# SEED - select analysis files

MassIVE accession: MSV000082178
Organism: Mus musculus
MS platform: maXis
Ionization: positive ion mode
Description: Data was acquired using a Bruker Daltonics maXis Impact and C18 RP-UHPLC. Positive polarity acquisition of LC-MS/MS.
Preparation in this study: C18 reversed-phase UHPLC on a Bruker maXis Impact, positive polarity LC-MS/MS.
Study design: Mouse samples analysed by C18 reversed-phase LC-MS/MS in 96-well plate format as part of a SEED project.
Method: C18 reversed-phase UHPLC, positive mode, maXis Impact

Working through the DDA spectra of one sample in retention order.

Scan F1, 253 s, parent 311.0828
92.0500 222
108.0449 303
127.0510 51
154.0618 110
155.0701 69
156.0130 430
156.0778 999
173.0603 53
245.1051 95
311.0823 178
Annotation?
[M+H]+, C12H14N4O4S, COc1cc(NS(=O)(=O)c2ccc(N)cc2)nc(OC)n1, Sulfadimethoxine [level 2] Ambiguous: Sulfadoxine (COc1ncnc(NS(=O)(=O)c2ccc(N)cc2)c1OC) fits too.
Annotated peaks: 311.0823: precursor | 245.1051: C12H13N4O2+ (H2O2S lost) | 156.0778: C6H10N3O2+ | 156.0130: C6H6NO2S+ | 154.0618: C6H8N3O2+ | 127.0510: C5H7N2O2+ | 108.0449: C6H6NO+ | 92.0500: C6H6N+

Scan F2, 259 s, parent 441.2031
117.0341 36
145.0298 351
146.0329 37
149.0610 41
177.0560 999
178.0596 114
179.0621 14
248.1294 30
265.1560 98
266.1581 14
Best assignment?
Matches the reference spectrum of Diferuloyl putrescine. Formula C24H28N2O6, ion [M+H]+, structure COc1cc(C=CC(=O)NCCCCNC(=O)C=Cc2ccc(O)c(OC)c2)ccc1O.
Annotated peaks: 265.1560: C14H21N2O3+ (*NCCCCNC(=O)C=Cc1ccc(O)c(OC)c1) | 248.1294: C14H18NO3+ (*CCCCNC(=O)C=Cc1ccc(O)c(OC)c1) | 177.0560: C10H9O3+ feruloyl acylium | 149.0610: C9H9O2+ (*C=Cc1ccc(O)c(OC)c1) | 145.0298: C9H5O2+ | 117.0341: C8H5O+

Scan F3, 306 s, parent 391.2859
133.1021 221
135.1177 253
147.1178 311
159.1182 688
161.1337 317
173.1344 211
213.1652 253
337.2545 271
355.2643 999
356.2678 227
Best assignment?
Likely formula C24H38O4 ([M+H]+, ion C24H39O4+). Likely class: Steroids and steroid derivatives.
Candidates, with the chance of each: CC(CCC(=O)O)C1CCC2C3CC(=O)C4CC(O)CCC4(C)C3CCC12C as [M+H]+ (0.16) | 3beta,7beta-Dihydroxychol-5-en-24-oic Acid, CC(CCC(=O)O)C1CCC2C3C(O)C=C4CC(O)CCC4(C)C3CCC12C as [M+H]+ (0.06) | Muricholic acid, CC(CCC(=O)O)C1CCC2C3C(O)C(O)C4CC(O)CCC4(C)C3CCC12C as [M+H-H2O]+ (0.04) | 12alpha-hydroxy-3-oxo-5beta-cholan-24-oate, CC(CCC(=O)O)C1CCC2C3CCC4CC(=O)CCC4(C)C3CC(O)C12C as [M+H]+ (0.04) | something else (0.70)
Annotated peaks: 355.2643: C24H35O2+ (2 H2O lost) | 337.2545: C24H33O+ (3 H2O lost) | 213.1652: C16H21+ | 173.1344: C13H17+ | 161.1337: C12H17+ | 159.1182: C12H15+ | 147.1178: C11H15+ | 135.1177: C10H15+ | 133.1021: C10H13+

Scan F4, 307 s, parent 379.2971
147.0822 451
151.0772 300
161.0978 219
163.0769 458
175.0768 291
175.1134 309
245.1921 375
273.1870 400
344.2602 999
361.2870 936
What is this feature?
Tentative composition C22H39N2O3+.
Annotated peaks: 361.2870: C22H37N2O2+ (H2O lost) | 344.2602: C22H34NO2+ (H2O + NH3 lost) | 245.1921: C17H25O+ | 175.1134: C12H15O+ | 175.0768: C11H11O2+ | 163.0769: C10H11O2+ | 161.0978: C11H13O+ | 151.0772: C9H11O2+ | 147.0822: C10H11O+

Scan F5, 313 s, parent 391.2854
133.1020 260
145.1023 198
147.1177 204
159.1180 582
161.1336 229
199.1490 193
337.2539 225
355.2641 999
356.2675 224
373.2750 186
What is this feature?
Ion formula C24H39O4+; adduct and structure open. Likely class: Steroids and steroid derivatives.
Annotated peaks: 373.2750: C24H37O3+ (H2O lost) | 355.2641: C24H35O2+ (2 H2O lost) | 337.2539: C24H33O+ (3 H2O lost) | 199.1490: C15H19+ | 161.1336: C12H17+ | 159.1180: C12H15+ | 147.1177: C11H15+ | 145.1023: C11H13+ | 133.1020: C10H13+

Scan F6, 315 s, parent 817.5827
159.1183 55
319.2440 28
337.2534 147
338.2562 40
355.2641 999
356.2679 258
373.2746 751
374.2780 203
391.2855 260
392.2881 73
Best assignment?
Tentative composition C48H81O10+.
Candidates for C24H40O5 [2M+H]+, with the chance of each: cholic acid, CC(CCC(=O)O)C1CCC2C3C(O)CC4CC(O)CCC4(C)C3CC(O)C12C (0.30) | something else (0.70)
Annotated peaks: 391.2855: C24H39O4+ | 373.2746: C24H37O3+ | 355.2641: C24H35O2+ | 337.2534: C24H33O+ | 159.1183: C12H15+

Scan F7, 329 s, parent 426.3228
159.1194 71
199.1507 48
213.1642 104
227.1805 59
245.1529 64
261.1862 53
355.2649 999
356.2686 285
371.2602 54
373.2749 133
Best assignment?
C24H40O5, [M+NH4]+: cholic acid or an isomer (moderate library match). C1C(O)C2C(CC(O)C3(C)C(C(C)CCC(=O)O)CCC23)C2(C)CCC(O)CC12. (Lipids and lipid-like molecules / Steroids and steroid derivatives).
Annotated peaks: 373.2749: C24H37O3+ (2 H2O + NH3 lost) | 355.2649: C24H35O2+ (H9NO3 lost) | 227.1805: C17H23+ | 213.1642: C16H21+ | 199.1507: C15H19+

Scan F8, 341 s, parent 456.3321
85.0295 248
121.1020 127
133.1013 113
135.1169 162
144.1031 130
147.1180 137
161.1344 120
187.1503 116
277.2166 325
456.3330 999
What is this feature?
acylcarnitine; CAR 18:2;O2; C25H45NO6; [M+H]+. Only the carbons, unsaturation and extra oxygens of the chain are known.
Annotated peaks: 456.3330: precursor | 277.2166: C18H29O2+ | 187.1503: C14H19+ | 161.1344: C12H17+ | 147.1180: C11H15+ | 144.1031: C7H14NO2+ | 135.1169: C10H15+ | 133.1013: C10H13+ | 121.1020: C9H13+ | 85.0295: C4H5O2+

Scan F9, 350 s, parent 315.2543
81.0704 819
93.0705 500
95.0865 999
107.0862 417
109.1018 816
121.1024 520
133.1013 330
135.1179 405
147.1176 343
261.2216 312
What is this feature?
Likely formula C18H34O4 ([M+H]+, ion C18H35O4+).
Candidates for C18H34O4 [M+H]+, with the chance of each: 18-hydroxy-(9,10)-epoxy-octadecanoate, O=C(O)CCCCCCCC1OC1CCCCCCCCO (0.11) | something else (0.89)
Annotated peaks: 261.2216: C18H29O+ (3 H2O lost) | 147.1176: C11H15+ | 135.1179: C10H15+ | 133.1013: C10H13+ | 121.1024: C9H13+ | 109.1018: C8H13+ | 107.0862: C8H11+ | 95.0865: C7H11+ | 93.0705: C7H9+ | 81.0704: C6H9+

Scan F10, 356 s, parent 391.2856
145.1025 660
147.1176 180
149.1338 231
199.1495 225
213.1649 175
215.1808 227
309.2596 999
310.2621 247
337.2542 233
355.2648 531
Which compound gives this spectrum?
12-Ketolithocholic acid, C24H38O4, [M+H]+, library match (level 2). SMILES CC(CCC(=O)O)C1CCC2C3CCC4CC(O)CCC4(C)C3CC(=O)C12C. (Steroids and steroid derivatives).
Annotated peaks: 355.2648: C24H35O2+ (2 H2O lost) | 337.2542: C24H33O+ (3 H2O lost) | 309.2596: C23H33+ (CH6O4 lost) | 215.1808: C16H23+ | 213.1649: C16H21+ | 199.1495: C15H19+ | 149.1338: C11H17+ | 147.1176: C11H15+ | 145.1025: C11H13+

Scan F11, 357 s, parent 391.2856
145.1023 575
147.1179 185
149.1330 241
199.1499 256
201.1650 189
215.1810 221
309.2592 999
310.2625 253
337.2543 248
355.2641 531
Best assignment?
Neutral formula C24H38O4 ([M+H]+); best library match 12-Ketolithocholic acid, SMILES CC(CCC(=O)O)C1CCC2C3CCC4CC(O)CCC4(C)C3CC(=O)C12C. Class: Lipids and lipid-like molecules > Steroids and steroid derivatives.
Annotated peaks: 355.2641: C24H35O2+ (2 H2O lost) | 337.2543: C24H33O+ (3 H2O lost) | 309.2592: C23H33+ (CH6O4 lost) | 215.1810: C16H23+ | 201.1650: C15H21+ | 199.1499: C15H19+ | 149.1330: C11H17+ | 147.1179: C11H15+ | 145.1023: C11H13+

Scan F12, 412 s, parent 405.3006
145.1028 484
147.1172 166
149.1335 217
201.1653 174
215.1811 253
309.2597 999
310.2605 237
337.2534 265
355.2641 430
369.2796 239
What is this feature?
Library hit: methyl (3alpha)-3-hydroxy-12-oxocholan-24-oate; C25H40O4; [M+H]+; C1(O)CCC2(C)C(CCC3C2CC(=O)C2(C)C(C(C)CCC(=O)OC)CCC32)C1.
Annotated peaks: 369.2796: C25H37O2+ (2 H2O lost) | 355.2641: C24H35O2+ (CH6O2 lost) | 337.2534: C24H33O+ (CH8O3 lost) | 309.2597: C23H33+ (C2H8O4 lost) | 215.1811: C16H23+ | 201.1653: C15H21+ | 149.1335: C11H17+ | 147.1172: C11H15+ | 145.1028: C11H13+

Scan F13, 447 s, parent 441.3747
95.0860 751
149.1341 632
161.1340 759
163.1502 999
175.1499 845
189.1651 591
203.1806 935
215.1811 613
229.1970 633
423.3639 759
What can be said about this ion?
Neutral formula C30H48O2 ([M+H]+); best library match Soyaspongenol C, SMILES CC1(C)C=CC2(C)CCC3(C)C(=CCC4C5(C)CCC(O)C(C)(CO)C5CCC43C)C2C1. (Prenol lipids).
Annotated peaks: 423.3639: C30H47O+ (H2O lost) | 229.1970: C17H25+ | 215.1811: C16H23+ | 203.1806: C15H23+ | 189.1651: C14H21+ | 175.1499: C13H19+ | 163.1502: C12H19+ | 161.1340: C12H17+ | 149.1341: C11H17+ | 95.0860: C7H11+
